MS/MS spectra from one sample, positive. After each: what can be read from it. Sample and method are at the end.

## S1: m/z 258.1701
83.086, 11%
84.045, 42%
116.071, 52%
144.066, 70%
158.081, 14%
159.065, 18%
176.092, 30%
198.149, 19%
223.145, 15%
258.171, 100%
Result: C13H24NO4+; most likely C13H23NO4 as [M+H]+. No structure assigned. Retention time: 3.9 min.
Structure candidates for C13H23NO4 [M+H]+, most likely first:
0.19 COC(=O)CCC(NC1CCCCC1)C(=O)OC (in silico)
0.81 not listed
Peak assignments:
83.086 = C6H11+
84.045 = C4H6NO+
116.071 = C5H10NO2+
144.066 = C6H10NO3+
158.081 = C7H12NO3+
159.065 = C7H11O4+ loss of C6H13N
176.092 = C7H14NO4+ loss of C6H10
198.149 = C11H20NO2+ loss of C2H4O2
258.171 = precursor

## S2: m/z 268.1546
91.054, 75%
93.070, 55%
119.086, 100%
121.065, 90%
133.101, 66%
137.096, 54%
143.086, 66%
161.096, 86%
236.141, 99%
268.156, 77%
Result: Not annotated. Retention time: 3.9 min.

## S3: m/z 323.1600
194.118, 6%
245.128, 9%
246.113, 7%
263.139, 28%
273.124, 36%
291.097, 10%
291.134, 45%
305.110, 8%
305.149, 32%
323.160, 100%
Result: Composition C16H23N2O5+; not identified further. Retention time: 3.9 min.
Peak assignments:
194.118 = C11H16NO2+
245.128 = C14H17N2O2+ loss of C2H6O3
246.113 = C14H16NO3+ loss of C2H7NO2
263.139 = C14H19N2O3+ loss of C2H4O2
273.124 = C15H17N2O3+ loss of CH6O2
291.134 = C15H19N2O4+ loss of CH4O
323.160 = precursor

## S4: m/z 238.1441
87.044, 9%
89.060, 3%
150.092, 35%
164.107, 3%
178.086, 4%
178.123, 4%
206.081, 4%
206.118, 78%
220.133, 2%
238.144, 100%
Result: Composition C13H20NO3+; not identified further. Retention time: 3.9 min.
Peak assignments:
87.044 = C4H7O2+
150.092 = C9H12NO+ loss of C4H8O2
164.107 = C10H14NO+ loss of C3H6O2
178.086 = C10H12NO2+ loss of C3H8O
178.123 = C11H16NO+ loss of C2H4O2
206.118 = C12H16NO2+ loss of CH4O
238.144 = precursor

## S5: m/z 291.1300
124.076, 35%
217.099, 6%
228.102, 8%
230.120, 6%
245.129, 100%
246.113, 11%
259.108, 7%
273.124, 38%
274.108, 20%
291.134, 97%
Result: Unassigned. Retention time: 3.9 min.

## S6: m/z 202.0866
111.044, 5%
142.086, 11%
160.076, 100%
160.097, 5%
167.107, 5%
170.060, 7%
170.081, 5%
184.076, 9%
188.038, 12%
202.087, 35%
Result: Composition C12H12NO2+; not identified further. Retention time: 4.0 min.
Peak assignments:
111.044 = C6H7O2+ loss of C6H5N
160.076 = C10H10NO+ loss of C2H2O
170.060 = C11H8NO+ loss of CH4O
184.076 = C12H10NO+ loss of H2O
202.087 = precursor

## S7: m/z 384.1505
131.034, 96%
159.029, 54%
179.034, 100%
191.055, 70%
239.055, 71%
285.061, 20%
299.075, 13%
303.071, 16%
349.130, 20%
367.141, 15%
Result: C14H26NO11+; most likely C14H22O11 as [M+NH4]+. No structure assigned. Retention time: 4.0 min.
Peak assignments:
131.034 = C5H7O4+
159.029 = C6H7O5+
179.034 = C9H7O4+
191.055 = C7H11O6+
239.055 = C11H11O6+
285.061 = C12H13O8+ loss of C2H13NO3
303.071 = C12H15O9+ loss of C2H11NO2

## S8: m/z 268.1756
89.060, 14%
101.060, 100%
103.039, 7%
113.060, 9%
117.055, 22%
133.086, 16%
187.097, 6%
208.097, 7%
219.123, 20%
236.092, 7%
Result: C11H26NO6+; most likely C11H22O6 as [M+NH4]+. No structure assigned. Retention time: 4.1 min.
Peak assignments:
89.060 = C4H9O2+
101.060 = C5H9O2+
103.039 = C4H7O3+
113.060 = C6H9O2+
117.055 = C5H9O3+
133.086 = C6H13O3+
187.097 = C9H15O4+ loss of C2H11NO2
219.123 = C10H19O5+ loss of CH7NO

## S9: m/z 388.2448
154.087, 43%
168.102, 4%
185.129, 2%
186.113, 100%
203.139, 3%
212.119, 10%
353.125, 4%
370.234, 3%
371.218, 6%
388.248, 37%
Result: Tentative composition C18H34N3O6+. Retention time: 4.1 min.
Peak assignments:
154.087 = C8H12NO2+
168.102 = C9H14NO2+
186.113 = C9H16NO3+
212.119 = C13H14N3+
371.218 = C18H31N2O6+ loss of NH3
388.248 = precursor

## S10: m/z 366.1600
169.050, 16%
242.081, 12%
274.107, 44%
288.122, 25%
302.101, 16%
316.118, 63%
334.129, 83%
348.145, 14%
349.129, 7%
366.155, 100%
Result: No confident match or formula. Retention time: 4.2 min.

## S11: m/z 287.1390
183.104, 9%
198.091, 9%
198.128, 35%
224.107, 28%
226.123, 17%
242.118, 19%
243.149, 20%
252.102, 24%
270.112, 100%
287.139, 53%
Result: C16H19N2O3+; most likely C16H18N2O3 as [M+H]+. No structure assigned. Retention time: 4.2 min.
Peak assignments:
198.091 = C13H12NO+ loss of C3H7NO2
198.128 = C14H16N+ loss of C2H3NO3
224.107 = C15H14NO+ loss of CH5NO2
226.123 = C15H16NO+ loss of CH3NO2
242.118 = C15H16NO2+ loss of CH3NO
243.149 = C15H19N2O+ loss of CO2
252.102 = C16H14NO2+ loss of H2O + NH3
270.112 = C16H16NO3+ loss of NH3
287.139 = precursor

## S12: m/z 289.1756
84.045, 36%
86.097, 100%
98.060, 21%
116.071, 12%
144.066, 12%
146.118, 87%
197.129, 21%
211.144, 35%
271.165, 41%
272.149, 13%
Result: C13H25N2O5+; most likely C13H24N2O5 as [M+H]+. No structure assigned. Retention time: 4.3 min.
Peak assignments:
84.045 = C4H6NO+
86.097 = C5H12N+
98.060 = C5H8NO+
116.071 = C5H10NO2+
144.066 = C6H10NO3+
146.118 = C7H16NO2+
197.129 = C10H17N2O2+ loss of C3H8O3
211.144 = C11H19N2O2+ loss of C2H6O3
271.165 = C13H23N2O4+ loss of H2O
272.149 = C13H22NO5+ loss of NH3

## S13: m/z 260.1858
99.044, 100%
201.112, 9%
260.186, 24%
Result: Composition C13H26NO4+; not identified further. Retention time: 4.4 min.
Structure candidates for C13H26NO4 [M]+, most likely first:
0.09 [4-carboxy-3-(3-methylbutanoyloxy)butyl]-trimethylazanium, CC(C)CC(=O)OC(CC[N+](C)(C)C)CC(=O)O
0.05 (4-carboxy-3-pentanoyloxybutyl)-trimethylazanium, CCCCC(=O)OC(CC[N+](C)(C)C)CC(=O)O
0.86 not listed
Peak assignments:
99.044 = C5H7O2+
201.112 = C10H17O4+ loss of C3H9N
260.186 = precursor

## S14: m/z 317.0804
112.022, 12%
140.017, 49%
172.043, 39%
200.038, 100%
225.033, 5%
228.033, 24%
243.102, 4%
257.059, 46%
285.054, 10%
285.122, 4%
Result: C12H17N2O6S+; most likely C12H16N2O6S as [M+H]+. No structure assigned. Likely class: Carboxylic acids and derivatives. Retention time: 4.4 min.
Structure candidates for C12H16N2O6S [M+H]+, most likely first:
0.11 COC(=O)CNC(=O)C1CSC2(C(=O)OC)CCC(=O)N12 (in silico)
0.89 not listed
Peak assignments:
112.022 = C5H6NS+
140.017 = C6H6NOS+
172.043 = C7H10NO2S+
200.038 = C8H10NO3S+
225.033 = C9H9N2O3S+ loss of C3H8O3
228.033 = C9H10NO4S+ loss of C3H7NO2
257.059 = C10H13N2O4S+ loss of C2H4O2
285.054 = C11H13N2O5S+ loss of CH4O

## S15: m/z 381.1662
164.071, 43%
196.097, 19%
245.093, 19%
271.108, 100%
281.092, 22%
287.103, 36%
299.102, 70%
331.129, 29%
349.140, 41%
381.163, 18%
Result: C18H25N2O7+; most likely C18H24N2O7 as [M+H]+. No structure assigned. Retention time: 4.4 min.
Peak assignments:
164.071 = C9H10NO2+
196.097 = C10H14NO3+
245.093 = C13H13N2O3+
271.108 = C15H15N2O3+
281.092 = C16H13N2O3+
287.103 = C15H15N2O4+ loss of C3H10O3
299.102 = C16H15N2O4+ loss of C2H10O3
331.129 = C17H19N2O5+ loss of CH6O2
349.140 = C17H21N2O6+ loss of CH4O
381.163 = precursor

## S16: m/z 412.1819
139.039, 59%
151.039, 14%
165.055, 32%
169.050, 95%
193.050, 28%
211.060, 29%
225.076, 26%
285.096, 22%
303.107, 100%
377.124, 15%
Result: C16H30NO11+; most likely C16H26O11 as [M+NH4]+. No structure assigned. Retention time: 4.4 min.
Peak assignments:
139.039 = C7H7O3+
151.039 = C8H7O3+
165.055 = C9H9O3+
169.050 = C8H9O4+
193.050 = C10H9O4+
211.060 = C10H11O5+
225.076 = C11H13O5+
303.107 = C13H19O8+

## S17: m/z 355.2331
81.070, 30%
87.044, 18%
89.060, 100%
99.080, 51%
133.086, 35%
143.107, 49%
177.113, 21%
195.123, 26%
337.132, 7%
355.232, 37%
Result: C16H35O8+; most likely C16H34O8 as [M+H]+. No structure assigned. Retention time: 4.4 min.
Peak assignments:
81.070 = C6H9+
87.044 = C4H7O2+
89.060 = C4H9O2+
99.080 = C6H11O+
133.086 = C6H13O3+
143.107 = C8H15O2+
177.113 = C8H17O4+
195.123 = C8H19O5+
355.232 = precursor

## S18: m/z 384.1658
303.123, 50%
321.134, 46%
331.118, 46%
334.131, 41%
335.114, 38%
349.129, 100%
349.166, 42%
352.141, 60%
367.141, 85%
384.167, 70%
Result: Composition C18H26NO8+; not identified further. Retention time: 4.6 min.
Peak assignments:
303.123 = C17H19O5+ loss of CH7NO3
321.134 = C17H21O6+ loss of CH5NO2
331.118 = C18H19O6+ loss of 2 H2O + NH3
349.129 = C18H21O7+ loss of H2O + NH3
352.141 = C17H22NO7+ loss of CH4O
384.167 = precursor

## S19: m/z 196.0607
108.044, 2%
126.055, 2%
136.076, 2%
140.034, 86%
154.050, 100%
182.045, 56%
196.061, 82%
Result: Composition C9H10NO4+; not identified further. Likely class: Pyridines and derivatives. Retention time: 4.6 min.
Peak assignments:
140.034 = C6H6NO3+ loss of C3H4O
154.050 = C7H8NO3+ loss of C2H2O
182.045 = C8H8NO4+ loss of CH2
196.061 = precursor

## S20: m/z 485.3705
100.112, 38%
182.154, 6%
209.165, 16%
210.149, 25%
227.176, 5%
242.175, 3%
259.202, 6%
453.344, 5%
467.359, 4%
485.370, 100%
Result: C25H49N4O5+; most likely C25H48N4O5 as [M+H]+. No structure assigned. Retention time: 4.6 min.
Peak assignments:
100.112 = C6H14N+
182.154 = C11H20NO+
209.165 = C12H21N2O+
210.149 = C12H20NO2+
227.176 = C12H23N2O2+
242.175 = C13H24NO3+
259.202 = C13H27N2O3+
453.344 = C24H45N4O4+ loss of CH4O
467.359 = C25H47N4O4+ loss of H2O
485.370 = precursor

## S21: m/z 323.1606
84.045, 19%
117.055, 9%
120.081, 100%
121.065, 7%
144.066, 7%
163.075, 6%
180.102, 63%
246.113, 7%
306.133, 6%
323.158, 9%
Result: Level 3: related to the [M+H]+ ion of 3-amino-4-((1-methoxy-1-oxo-3-phenylpropan-2-yl)amino)-2-oxobutanoic acid pentanoyl chloride, CCCCC(=O)NC(CNC(Cc1ccccc1)C(=O)OC)C(=O)C(=O)O, with -C3H4O (-56.0262 Da). 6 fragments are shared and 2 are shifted. So [M+H]+ of C16H22N2O5. The scaffold is a hypothesis. Retention time: 4.6 min.
Peak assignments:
120.081 = C8H10N+
121.065 = C8H9O+
144.066 = C6H10NO3+
163.075 = C10H11O2+
180.102 = C10H14NO2+
323.158 = precursor

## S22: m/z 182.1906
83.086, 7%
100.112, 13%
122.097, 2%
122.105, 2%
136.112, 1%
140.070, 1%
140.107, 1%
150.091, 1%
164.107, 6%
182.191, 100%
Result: Composition C12H24N+; not identified further. Likely class: Organonitrogen compounds. Retention time: 4.7 min.
Peak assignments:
83.086 = C6H11+ loss of C6H13N
100.112 = C6H14N+ loss of C6H10
182.191 = precursor

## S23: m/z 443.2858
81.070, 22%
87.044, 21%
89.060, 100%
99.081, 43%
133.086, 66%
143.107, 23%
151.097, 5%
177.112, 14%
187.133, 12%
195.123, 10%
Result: C20H43O10+; most likely C20H42O10 as [M+H]+. No structure assigned. Likely class: Organooxygen compounds. Retention time: 4.9 min.
Structure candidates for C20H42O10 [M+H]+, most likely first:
0.08 CCC(CO)(COCCOCCOCCO)COCCOCCOCCOCCO (in silico)
0.07 CCC(COCCOCCO)(COCCOCCO)COCCOCCOCCO
0.04 CCC(O)COCCOCCOCCOCCOCCOCCOCCOCCO
0.03 OCCOCCOCCOCCOCCCCC(O)COCCOCCOCCO (in silico)
0.78 not listed
Peak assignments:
81.070 = C6H9+
87.044 = C4H7O2+
89.060 = C4H9O2+
99.081 = C6H11O+
133.086 = C6H13O3+
143.107 = C8H15O2+
151.097 = C6H15O4+
177.112 = C8H17O4+
187.133 = C10H19O3+
195.123 = C8H19O5+

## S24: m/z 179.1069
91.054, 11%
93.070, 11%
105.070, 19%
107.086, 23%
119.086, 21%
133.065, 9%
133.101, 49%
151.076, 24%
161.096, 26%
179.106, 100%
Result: Composition C11H15O2+; not identified further. Retention time: 4.9 min.
Peak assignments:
91.054 = C7H7+ loss of C4H8O2
93.070 = C7H9+ loss of C4H6O2
105.070 = C8H9+ loss of C3H6O2
107.086 = C8H11+ loss of C3H4O2
119.086 = C9H11+ loss of C2H4O2
133.065 = C9H9O+ loss of C2H6O
133.101 = C10H13+ loss of CH2O2
151.076 = C9H11O2+ loss of C2H4
161.096 = C11H13O+ loss of H2O
179.106 = precursor

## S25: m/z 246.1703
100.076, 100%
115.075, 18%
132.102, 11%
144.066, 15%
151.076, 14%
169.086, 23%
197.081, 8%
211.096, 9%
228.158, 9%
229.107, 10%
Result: Composition C12H24NO4+; not identified further. Retention time: 5.0 min.
Peak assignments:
100.076 = C5H10NO+
115.075 = C6H11O2+
132.102 = C6H14NO2+
144.066 = C6H10NO3+
151.076 = C9H11O2+ loss of C3H13NO2
169.086 = C9H13O3+ loss of C3H11NO

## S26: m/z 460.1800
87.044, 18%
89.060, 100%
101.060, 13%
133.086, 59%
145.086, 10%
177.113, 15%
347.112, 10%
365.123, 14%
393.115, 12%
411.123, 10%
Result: C20H30NO11+; most likely C20H26O11 as [M+NH4]+. No structure assigned. Retention time: 5.0 min.
Peak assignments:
87.044 = C4H7O2+
89.060 = C4H9O2+
101.060 = C5H9O2+
133.086 = C6H13O3+
145.086 = C7H13O3+
177.113 = C8H17O4+
347.112 = C18H19O7+
365.123 = C18H21O8+ loss of C2H9NO3

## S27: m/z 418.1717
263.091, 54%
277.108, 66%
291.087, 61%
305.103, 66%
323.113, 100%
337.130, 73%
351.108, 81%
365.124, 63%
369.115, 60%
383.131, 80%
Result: C18H28NO10+; most likely C18H24O10 as [M+NH4]+. No structure assigned. Retention time: 5.1 min.
Peak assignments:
277.108 = C15H17O5+
291.087 = C15H15O6+
305.103 = C16H17O6+
323.113 = C16H19O7+ loss of C2H9NO3
337.130 = C17H21O7+ loss of CH7NO3
351.108 = C17H19O8+ loss of CH9NO2
365.124 = C18H21O8+ loss of 2 H2O + NH3

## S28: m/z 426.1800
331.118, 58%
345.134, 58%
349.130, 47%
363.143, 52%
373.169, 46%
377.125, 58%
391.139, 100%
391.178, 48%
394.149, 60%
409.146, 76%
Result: No confident match or formula. Retention time: 5.1 min.

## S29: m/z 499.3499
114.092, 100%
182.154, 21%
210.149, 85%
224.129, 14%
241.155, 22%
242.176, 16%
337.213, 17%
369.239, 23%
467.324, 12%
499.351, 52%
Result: C25H47N4O6+; most likely C25H46N4O6 as [M+H]+. No structure assigned. Likely class: Fatty Acyls. Retention time: 5.1 min.
Peak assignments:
114.092 = C6H12NO+
182.154 = C11H20NO+
210.149 = C12H20NO2+
224.129 = C12H18NO3+
241.155 = C12H21N2O3+
242.176 = C13H24NO3+
337.213 = C18H29N2O4+
369.239 = C19H33N2O5+
467.324 = C24H43N4O5+ loss of CH4O
499.351 = precursor

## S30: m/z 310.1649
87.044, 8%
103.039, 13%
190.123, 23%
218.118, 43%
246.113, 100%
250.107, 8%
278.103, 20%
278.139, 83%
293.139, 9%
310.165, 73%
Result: Composition C16H24NO5+; not identified further. Retention time: 5.3 min.
Peak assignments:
87.044 = C4H7O2+
103.039 = C4H7O3+
190.123 = C12H16NO+
218.118 = C13H16NO2+ loss of C3H8O3
246.113 = C14H16NO3+ loss of C2H8O2
250.107 = C13H16NO4+ loss of C3H8O
278.139 = C15H20NO4+ loss of CH4O
293.139 = C16H21O5+ loss of NH3
310.165 = precursor

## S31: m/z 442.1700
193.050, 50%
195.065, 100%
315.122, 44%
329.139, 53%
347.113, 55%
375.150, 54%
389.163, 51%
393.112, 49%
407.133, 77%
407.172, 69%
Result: C20H28NO10+; most likely C20H24O10 as [M+NH4]+. No structure assigned. Retention time: 5.3 min.
Peak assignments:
193.050 = C10H9O4+
195.065 = C10H11O4+
315.122 = C18H19O5+
329.139 = C19H21O5+
347.113 = C18H19O7+ loss of C2H9NO3
407.133 = C20H23O9+ loss of H2O + NH3

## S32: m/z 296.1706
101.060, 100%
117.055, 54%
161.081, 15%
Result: C12H26NO7+; most likely C12H22O7 as [M+NH4]+. No structure assigned. Retention time: 5.3 min.
Peak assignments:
101.060 = C5H9O2+
117.055 = C5H9O3+
161.081 = C7H13O4+

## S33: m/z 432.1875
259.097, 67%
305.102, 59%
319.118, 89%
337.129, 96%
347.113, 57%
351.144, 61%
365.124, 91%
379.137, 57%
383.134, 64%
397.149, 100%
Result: C19H30NO10+; most likely C19H26O10 as [M+NH4]+. No structure assigned. Retention time: 5.3 min.
Peak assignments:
305.102 = C16H17O6+
319.118 = C17H19O6+
337.129 = C17H21O7+ loss of C2H9NO3
347.113 = C18H19O7+ loss of CH11NO3
351.144 = C18H23O7+ loss of CH7NO3
365.124 = C18H21O8+ loss of CH9NO2
383.134 = C18H23O9+ loss of CH7NO
397.149 = C19H25O9+ loss of H2O + NH3

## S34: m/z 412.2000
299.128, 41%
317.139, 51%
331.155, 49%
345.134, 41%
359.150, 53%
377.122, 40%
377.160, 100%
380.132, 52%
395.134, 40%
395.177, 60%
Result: No confident match or formula. Retention time: 5.4 min.

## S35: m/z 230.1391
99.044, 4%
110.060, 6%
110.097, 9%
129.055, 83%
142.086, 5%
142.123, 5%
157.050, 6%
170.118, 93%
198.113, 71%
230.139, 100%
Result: Composition C11H20NO4+; not identified further. Retention time: 5.4 min.
Peak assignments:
99.044 = C5H7O2+
110.060 = C6H8NO+
110.097 = C7H12N+
129.055 = C6H9O3+
142.086 = C7H12NO2+ loss of C4H8O2
142.123 = C8H16NO+ loss of C3H4O3
157.050 = C7H9O4+ loss of C4H11N
170.118 = C9H16NO2+ loss of C2H4O2
198.113 = C10H16NO3+ loss of CH4O
230.139 = precursor

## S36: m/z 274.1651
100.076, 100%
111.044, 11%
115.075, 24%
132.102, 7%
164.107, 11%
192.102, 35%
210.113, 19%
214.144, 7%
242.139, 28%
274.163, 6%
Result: Composition C13H24NO5+; not identified further. Likely class: Fatty Acyls. Retention time: 5.4 min.
Peak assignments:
100.076 = C5H10NO+
111.044 = C6H7O2+
115.075 = C6H11O2+
132.102 = C6H14NO2+
164.107 = C10H14NO+
192.102 = C11H14NO2+ loss of C2H10O3
210.113 = C11H16NO3+ loss of C2H8O2
214.144 = C11H20NO3+ loss of C2H4O2
242.139 = C12H20NO4+ loss of CH4O
274.163 = precursor

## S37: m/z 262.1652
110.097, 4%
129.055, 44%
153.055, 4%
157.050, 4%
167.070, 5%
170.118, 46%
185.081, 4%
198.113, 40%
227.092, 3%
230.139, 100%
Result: Composition C12H24NO5+; not identified further. Retention time: 5.4 min.
Peak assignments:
110.097 = C7H12N+
129.055 = C6H9O3+
167.070 = C9H11O3+ loss of C3H13NO2
170.118 = C9H16NO2+ loss of C3H8O3
198.113 = C10H16NO3+ loss of C2H8O2
230.139 = C11H20NO4+ loss of CH4O

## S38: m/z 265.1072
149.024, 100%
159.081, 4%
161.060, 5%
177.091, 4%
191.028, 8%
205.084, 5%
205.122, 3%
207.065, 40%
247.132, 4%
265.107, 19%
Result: Composition C14H17O5+; not identified further. Retention time: 5.4 min.
Peak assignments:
149.024 = C8H5O3+
161.060 = C10H9O2+
177.091 = C11H13O2+ loss of C3H4O3
207.065 = C11H11O4+ loss of C3H6O
265.107 = precursor

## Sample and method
Source given for the study: environmental samples
Acquired on: Q Exactive
Preparation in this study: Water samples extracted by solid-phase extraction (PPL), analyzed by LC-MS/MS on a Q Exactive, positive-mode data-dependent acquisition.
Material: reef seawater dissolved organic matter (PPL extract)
Extract: solid-phase extraction (PPL)
Setting: coral reef, Moorea
Data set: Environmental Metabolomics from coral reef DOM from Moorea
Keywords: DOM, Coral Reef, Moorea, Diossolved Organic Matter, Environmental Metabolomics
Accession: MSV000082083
